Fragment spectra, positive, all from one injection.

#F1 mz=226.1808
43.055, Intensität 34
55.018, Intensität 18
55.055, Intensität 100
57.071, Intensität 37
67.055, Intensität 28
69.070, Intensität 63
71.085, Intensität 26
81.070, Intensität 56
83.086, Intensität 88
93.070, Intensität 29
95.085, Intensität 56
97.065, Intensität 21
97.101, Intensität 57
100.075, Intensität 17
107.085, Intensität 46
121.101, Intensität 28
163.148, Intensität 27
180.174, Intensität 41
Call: Composition C13H24NO2+; not identified further. (p = 1.00).
Peaks:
43.055: C3H7+ (loss of C10H17NO2)
55.018: C3H3O+ (loss of C10H21NO)
55.055: C4H7+ (loss of C9H17NO2)
57.071: C4H9+ (loss of C9H15NO2)
67.055: C5H7+ (loss of C8H17NO2)
69.070: C5H9+ (loss of C8H15NO2)
71.085: C5H11+ (loss of C8H13NO2)
81.070: C6H9+ (loss of C7H15NO2)
83.086: C6H11+ (loss of C7H13NO2)
93.070: C7H9+ (loss of C6H15NO2)
95.085: C7H11+ (loss of C6H13NO2)
97.065: C6H9O+ (loss of C7H15NO)
97.101: C7H13+ (loss of C6H11NO2)
100.075: C5H10NO+ (loss of C8H14O)
107.085: C8H11+ (loss of C5H13NO2)
121.101: C9H13+ (loss of C4H11NO2)
163.148: C12H19+ (loss of CH5NO2)
180.174: C12H22N+ (loss of CH2O2)

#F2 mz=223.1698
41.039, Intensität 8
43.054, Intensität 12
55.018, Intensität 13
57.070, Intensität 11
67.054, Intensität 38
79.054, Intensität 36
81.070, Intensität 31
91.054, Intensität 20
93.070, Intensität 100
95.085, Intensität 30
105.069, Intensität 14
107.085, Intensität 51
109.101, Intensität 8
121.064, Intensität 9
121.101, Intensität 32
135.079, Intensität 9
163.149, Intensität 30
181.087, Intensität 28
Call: Composition C14H23O2+; not identified further. (p = 1.00).
Peaks:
41.039: C3H5+ (loss of C11H18O2)
43.054: C3H7+ (loss of C11H16O2)
55.018: C3H3O+ (loss of C11H20O)
57.070: C4H9+ (loss of C10H14O2)
67.054: C5H7+ (loss of C9H16O2)
79.054: C6H7+ (loss of C8H16O2)
81.070: C6H9+ (loss of C8H14O2)
91.054: C7H7+ (loss of C7H16O2)
93.070: C7H9+ (loss of C7H14O2)
95.085: C7H11+ (loss of C7H12O2)
105.069: C8H9+ (loss of C6H14O2)
107.085: C8H11+ (loss of C6H12O2)
109.101: C8H13+ (loss of C6H10O2)
121.064: C8H9O+ (loss of C6H14O)
121.101: C9H13+ (loss of C5H10O2)
135.079: C9H11O+ (loss of C5H12O)
163.149: C12H19+ (loss of C2H4O2)

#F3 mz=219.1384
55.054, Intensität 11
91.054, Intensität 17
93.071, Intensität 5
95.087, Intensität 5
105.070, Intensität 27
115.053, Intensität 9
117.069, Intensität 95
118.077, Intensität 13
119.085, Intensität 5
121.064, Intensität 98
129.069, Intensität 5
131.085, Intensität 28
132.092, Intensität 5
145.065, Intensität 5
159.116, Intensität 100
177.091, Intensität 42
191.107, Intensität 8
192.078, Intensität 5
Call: Composition C14H19O2+; not identified further. (p = 1.00).
Peaks:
55.054: C4H7+ (loss of C10H12O2)
91.054: C7H7+ (loss of C7H12O2)
105.070: C8H9+ (loss of C6H10O2)
115.053: C9H7+ (loss of C5H12O2)
117.069: C9H9+ (loss of C5H10O2)
118.077: C9H10+•
119.085: C9H11+ (loss of C5H8O2)
121.064: C8H9O+ (loss of C6H10O)
129.069: C10H9+ (loss of C4H10O2)
131.085: C10H11+ (loss of C4H8O2)
145.065: C10H9O+ (loss of C4H10O)
159.116: C12H15+ (loss of C2H4O2)
177.091: C11H13O2+ (loss of C3H6)
191.107: C12H15O2+ (loss of C2H4)

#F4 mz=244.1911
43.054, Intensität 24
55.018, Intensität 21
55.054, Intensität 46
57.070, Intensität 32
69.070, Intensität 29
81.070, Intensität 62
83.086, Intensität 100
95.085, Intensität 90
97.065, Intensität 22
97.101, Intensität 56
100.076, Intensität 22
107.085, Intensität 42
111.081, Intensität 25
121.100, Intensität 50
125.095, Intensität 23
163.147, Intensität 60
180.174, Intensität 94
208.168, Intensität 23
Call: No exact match. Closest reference: Brassylic acid, O=C(O)CCCCCCCCCCCC(=O)O ([M+H]+ 245.1747), shifted by -0.9840 (+HN -O). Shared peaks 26, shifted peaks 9. Likely C13H25NO3, observed as [M+H]+. Most simply O replaced by NH (such as acid to amide), position undetermined. Treat the relationship as a lead only.
Peaks:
55.018: C3H3O+ (loss of C10H23NO2)
55.054: C4H7+ (loss of C9H19NO3)
57.070: C4H9+ (loss of C9H17NO3)
69.070: C5H9+ (loss of C8H17NO3)
81.070: C6H9+ (loss of C7H17NO3)
83.086: C6H11+ (loss of C7H15NO3)
95.085: C7H11+ (loss of C6H15NO3)
97.065: C6H9O+ (loss of C7H17NO2)
97.101: C7H13+ (loss of C6H13NO3)
100.076: C5H10NO+ (loss of C8H16O2)
107.085: C8H11+ (loss of C5H15NO3)
111.081: C7H11O+ (loss of C6H15NO2)
121.100: C9H13+ (loss of C4H13NO3)
125.095: C8H13O+ (loss of C5H13NO2)
163.147: C12H19+ (loss of CH7NO3)
180.174: C12H22N+ (loss of CH2O2 + H2O)

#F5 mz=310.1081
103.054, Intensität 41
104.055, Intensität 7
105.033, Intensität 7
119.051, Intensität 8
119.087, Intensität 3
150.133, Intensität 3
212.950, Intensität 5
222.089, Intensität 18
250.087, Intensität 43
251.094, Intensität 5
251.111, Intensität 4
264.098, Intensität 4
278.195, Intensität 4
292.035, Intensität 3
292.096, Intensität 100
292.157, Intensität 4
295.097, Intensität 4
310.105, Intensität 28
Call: Likely formula C18H15NO4 ([M+H]+, ion C18H16NO4+). (p = 0.94).
Chance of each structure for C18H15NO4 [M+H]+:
O=C(O)CCc1nc(-c2ccc(O)cc2)c(-c2ccccc2)o1 0.53
O=C(O)CCc1nc(-c2ccccc2)c(-c2ccc(O)cc2)o1 0.11
other 0.36
Peaks:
103.054: C8H7+
105.033: C7H5O+
250.087: C16H12NO2+ (loss of C2H4O2)
292.096: C18H14NO3+ (loss of H2O)
310.105: C18H16NO4+ (precursor)

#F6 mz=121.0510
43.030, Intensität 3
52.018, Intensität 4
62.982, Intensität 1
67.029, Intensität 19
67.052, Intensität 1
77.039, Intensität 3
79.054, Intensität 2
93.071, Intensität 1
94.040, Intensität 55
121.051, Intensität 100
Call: Purine, C5H4N4, [M+H]+, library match (level 2). SMILES c1ncc2nc[nH]c2n1. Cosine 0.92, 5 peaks.
Peaks:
52.018: C3H2N+ (loss of C2H3N3)
67.029: C3H3N2+ (loss of C2H2N2)
94.040: C4H4N3+ (loss of HCN)
121.051: C5H5N4+ (precursor)

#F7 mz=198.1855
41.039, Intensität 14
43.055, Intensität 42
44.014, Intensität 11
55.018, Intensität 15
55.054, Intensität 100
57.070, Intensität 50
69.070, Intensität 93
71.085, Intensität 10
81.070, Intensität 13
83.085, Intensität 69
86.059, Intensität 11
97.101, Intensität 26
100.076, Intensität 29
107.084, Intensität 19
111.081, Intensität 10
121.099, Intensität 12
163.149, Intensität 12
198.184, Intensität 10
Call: Level 2: Azacyclotridecan-2-one | C12H23NO | [M+H]+ | O=C1CCCCCCCCCCCN1.
Peaks:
41.039: C3H5+ (loss of C9H19NO)
43.055: C3H7+ (loss of C9H17NO)
55.018: C3H3O+ (loss of C9H21N)
55.054: C4H7+ (loss of C8H17NO)
57.070: C4H9+ (loss of C8H15NO)
69.070: C5H9+ (loss of C7H15NO)
71.085: C5H11+ (loss of C7H13NO)
81.070: C6H9+ (loss of C6H15NO)
83.085: C6H11+ (loss of C6H13NO)
86.059: C4H8NO+ (loss of C8H16)
97.101: C7H13+ (loss of C5H11NO)
100.076: C5H10NO+ (loss of C7H14)
107.084: C8H11+ (loss of C4H13NO)
111.081: C7H11O+ (loss of C5H13N)
198.184: C12H24NO+ (precursor)

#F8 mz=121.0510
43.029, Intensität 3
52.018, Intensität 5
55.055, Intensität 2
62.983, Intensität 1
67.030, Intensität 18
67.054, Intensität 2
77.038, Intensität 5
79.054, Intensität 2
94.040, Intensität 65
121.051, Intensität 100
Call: [M+H]+, C5H4N4, c1ncc2nc[nH]c2n1, Purine [level 2]. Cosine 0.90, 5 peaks.
Peaks:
52.018: C3H2N+ (loss of C2H3N3)
67.030: C3H3N2+ (loss of C2H2N2)
94.040: C4H4N3+ (loss of HCN)
121.051: C5H5N4+ (precursor)

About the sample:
Sample origin: Homo sapiens
MS platform: 6545 Q-TOF LC/MS
Dose: 40 uL injection
Data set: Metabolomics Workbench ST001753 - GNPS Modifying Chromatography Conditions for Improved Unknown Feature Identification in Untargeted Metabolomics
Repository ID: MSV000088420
